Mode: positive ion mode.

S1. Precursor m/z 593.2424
abundant: 593.2413 [precursor]
less abundant: 431.1884 [C18H32NaO10+]
low abundance: 203.0529 259.0790 [C9H16NaO7+] 269.1359 [C12H22NaO5+] 347.0941 [C12H20NaO10+] 365.1051 [C12H22NaO11+] 421.1316 [C15H26NaO12+] 432.1923
Which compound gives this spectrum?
Likely formula C24H42O15 ([M+Na]+, ion C24H42NaO15+). RT = 168 s

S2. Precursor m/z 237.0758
abundant: 237.0757 [precursor]
less abundant: 55.0182 [C3H3O+] 69.0336 [C4H5O+] 81.0699 [C6H9+] 93.0335 [C6H5O+] 99.0077 [C4H3O3+] 109.0648 [C7H9O+] 111.0441 [C6H7O2+] 119.0492 [C8H7O+] 137.0598 [C8H9O2+] 139.0390 [C7H7O3+ (C5H6O2 lost)] 147.0440 [C9H7O2+ (C3H6O3 lost)] 149.0233 [C8H5O3+ (C4H8O2 lost)] 165.0546 [C9H9O3+ (C3H4O2 lost)] 193.0497 [C10H9O4+ (C2H4O lost)] 195.0653 [C10H11O4+ (C2H2O lost)] 197.0809 198.0760
What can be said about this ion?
Likely formula C12H12O5 ([M+H]+, ion C12H13O5+). RT = 168 s.
Chance of each structure for C12H12O5 [M+H]+: Radicinin, CC=Cc1cc2c(c(=O)o1)C(=O)C(O)C(C)O2, p=0.21; CC1CC(=O)c2c(cc(C3OC3C)oc2=O)O1 (in silico), p=0.03; none of these, p=0.76

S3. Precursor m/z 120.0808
abundant: 92.0495 [C6H6N+ (C2H4 lost)] 120.0808 [precursor]
less abundant: 65.0388 [C5H5+ (C3H5N lost)] 91.0543 [C7H7+ (CH3N lost)] 93.0699 [C7H9+ (HCN lost)] 103.0543 [C8H7+ (NH3 lost)]
low abundance: 53.0389 79.0543 [C6H7+ (C2H3N lost)] 93.0530 95.0491 104.0579 110.0601
Which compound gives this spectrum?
Composition C8H10N+; not identified further. RT = 168 s

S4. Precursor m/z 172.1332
abundant: 67.0544 [C5H7+] 109.1012 [C8H13+ (CH5NO2 lost)]
less abundant: 72.0444 81.0699 [C6H9+ (C3H9NO2 lost)] 83.0855 [C6H11+ (C3H7NO2 lost)] 89.0709 95.0855 [C7H11+ (C2H7NO2 lost)] 119.0855 [C9H11+ (2 H2O + NH3 lost)] 125.9610 130.9665 137.0961 [C9H13O+ (H2O + NH3 lost)] 148.9770 150.0142 155.1066 [C9H15O2+ (NH3 lost)] 172.1331 [precursor]
low abundance: 110.1045 111.0804 [C7H11O+ (C2H7NO lost)] 155.0704
Identity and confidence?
Likely formula C9H14O2 ([M+NH4]+, ion C9H18NO2+). RT = 169 s

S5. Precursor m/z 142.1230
abundant: 60.0447 [C2H6NO+ (C6H10 lost)] 83.0856 [C6H11+ (C2H5NO lost)] 142.1227 [precursor]
less abundant: 55.0546 [C4H7+ (C4H9NO lost)] 97.0285 97.0649 [C6H9O+ (C2H7N lost)] 120.0237 125.0234
low abundance: 55.0182 72.0808 81.0699 97.1013 [C7H13+ (CH3NO lost)] 100.0393 113.9637 115.0390 124.0398 125.0596 131.9743
What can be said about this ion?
Likely formula C8H15NO ([M+H]+, ion C8H16NO+). RT = 170 s.
Chance of each structure for C8H15NO [M+H]+: N-Cyclohexylacetamide, CC(=O)NC1CCCCC1, p=0.47; none of these, p=0.53

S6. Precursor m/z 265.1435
abundant: 187.1119 [C13H15O+ (C2H6O3 lost)] 205.1225 [C13H17O2+ (C2H4O2 lost)] 223.1329 [C13H19O3+ (C2H2O lost)] 229.1224 [C15H17O2+ (2 H2O lost)] 247.1329 [C15H19O3+ (H2O lost)] 265.1434 [precursor]
less abundant: 81.0699 [C6H9+] 95.0855 [C7H11+] 107.0856 [C8H11+] 123.0441 [C7H7O2+] 141.0549 [C7H9O3+] 168.0783 [C9H12O3+•] 183.1167 [C14H15+ (CH6O4 lost)] 201.1276 [C14H17O+ (CH2O2 + H2O lost)] 211.1120 [C15H15O+ (3 H2O lost)] 219.0653 247.0605 248.0920
What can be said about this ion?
Composition C15H21O4+; not identified further. RT = 171 s

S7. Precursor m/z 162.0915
abundant: 120.0809 [C8H10N+ (C2H2O lost)]
less abundant: 105.0700 [C8H9+ (C2H3NO lost)] 117.0700 [C9H9+ (CH3NO lost)] 121.0843 133.0650 [C9H9O+ (CH3N lost)] 139.9822 145.0649 [C10H9O+ (NH3 lost)] 162.0909 [precursor]
low abundance: 91.0542 93.0699 107.0492 107.0856 116.9663 119.0856 [C9H11+ (HNCO lost)] 135.0804 135.1169
Best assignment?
Composition C10H12NO+; not identified further. RT = 171 s

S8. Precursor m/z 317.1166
abundant: 156.1020 [C8H14NO2+] 188.0741 [C8H14NO2S+] 229.1006 [C10H17N2O2S+ (C3H4O3 lost)] 275.1061 [C11H19N2O4S+ (C2H2O lost)]
less abundant: 86.0601 [C4H8NO+] 86.0964 [C5H12N+] 88.0394 [C3H6NO2+] 102.0915 [C5H12NO+] 116.1071 [C6H14NO+] 154.0863 [C8H12NO2+] 186.0585 [C8H12NO2S+] 253.0384 271.1111 [C12H19N2O3S+ (CH2O2 lost)] 272.0808 275.0565 276.0564 299.1063 [C13H19N2O4S+ (H2O lost)] 317.1169 [precursor]
What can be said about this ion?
Likely formula C13H20N2O5S ([M+H]+, ion C13H21N2O5S+). RT = 172 s

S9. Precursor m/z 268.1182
abundant: 59.0495 [C3H7O+] 220.0970 [C12H14NO3+ (CH4O2 lost)] 251.0915 [C13H15O5+ (NH3 lost)] 268.1180 [precursor]
less abundant: 81.0700 [C6H9+] 136.0620 140.0343 [C6H6NO3+] 150.0913 [C9H12NO+] 151.0752 [C9H11O2+] 158.0450 [C6H8NO4+] 161.0600 [C10H9O2+] 177.0910 [C11H13O2+ (C2H5NO3 lost)] 179.0703 [C10H11O3+ (C3H7NO2 lost)] 203.0704 [C12H11O3+ (CH7NO2 lost)] 211.0239 232.0972 [C13H14NO3+ (2 H2O lost)] 233.0808 [C13H13O4+ (H2O + NH3 lost)] 250.1074 [C13H16NO4+ (H2O lost)]
Identity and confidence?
Composition C13H18NO5+; not identified further. RT = 173 s

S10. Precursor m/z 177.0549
abundant: 149.0598 [C9H9O2+ (CO lost)] 177.0547 [precursor]
less abundant: 103.0543 [C8H7+ (C2H2O3 lost)] 107.0492 [C7H7O+ (C3H2O2 lost)] 119.0492 [C8H7O+ (C2H2O2 lost)] 121.0649 [C8H9O+ (C2O2 lost)] 131.0493 [C9H7O+ (CH2O2 lost)] 133.0649 [C9H9O+ (CO2 lost)] 150.0913 159.0441 [C10H7O2+ (H2O lost)] 161.0598
low abundance: 91.0543 [C7H7+ (C3H2O3 lost)] 93.0700 [C7H9+ (C3O3 lost)] 105.0700 [C8H9+ (C2O3 lost)] 145.0649 150.0641 159.0804 160.0754
Best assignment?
Composition C10H9O3+; not identified further. RT = 174 s

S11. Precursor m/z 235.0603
abundant: 189.0547 [C11H9O3+ (CH2O2 lost)] 217.0496 [C12H9O4+ (H2O lost)]
less abundant: 217.0855 218.0529 235.0602 [precursor]
low abundance: 151.0390 175.0753 176.0703 190.0584 193.0978
Best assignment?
Composition C12H11O5+; not identified further. RT = 177 s

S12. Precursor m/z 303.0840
abundant: 303.0839 [precursor]
less abundant: 113.0598 [C6H9O2+]
low abundance: 69.0336 [C4H5O+] 86.0965 102.0915 123.1166 163.0730 [C8H12NaO2+] 165.0906 [C10H13O2+] 195.0997 234.0590 239.1244 245.0428 [C11H10NaO5+ (C3H6O lost)] 248.1041 259.0570 [C12H12NaO5+ (C2H4O lost)] 261.0761 [C14H13O5+ (H3NaO lost)] 263.0536 [C11H12NaO6+ (C3H4 lost)] 285.0695 286.0761
Best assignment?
Composition C14H16NaO6+; not identified further. RT = 178 s

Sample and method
Source: Alternaria
MS platform: Q Exactive
Method: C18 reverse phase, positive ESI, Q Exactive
Material: fungal culture extract
Time: 3 weeks
Extract: ethyl acetate
Data set: Chemical and Genetic Fungal Diversity
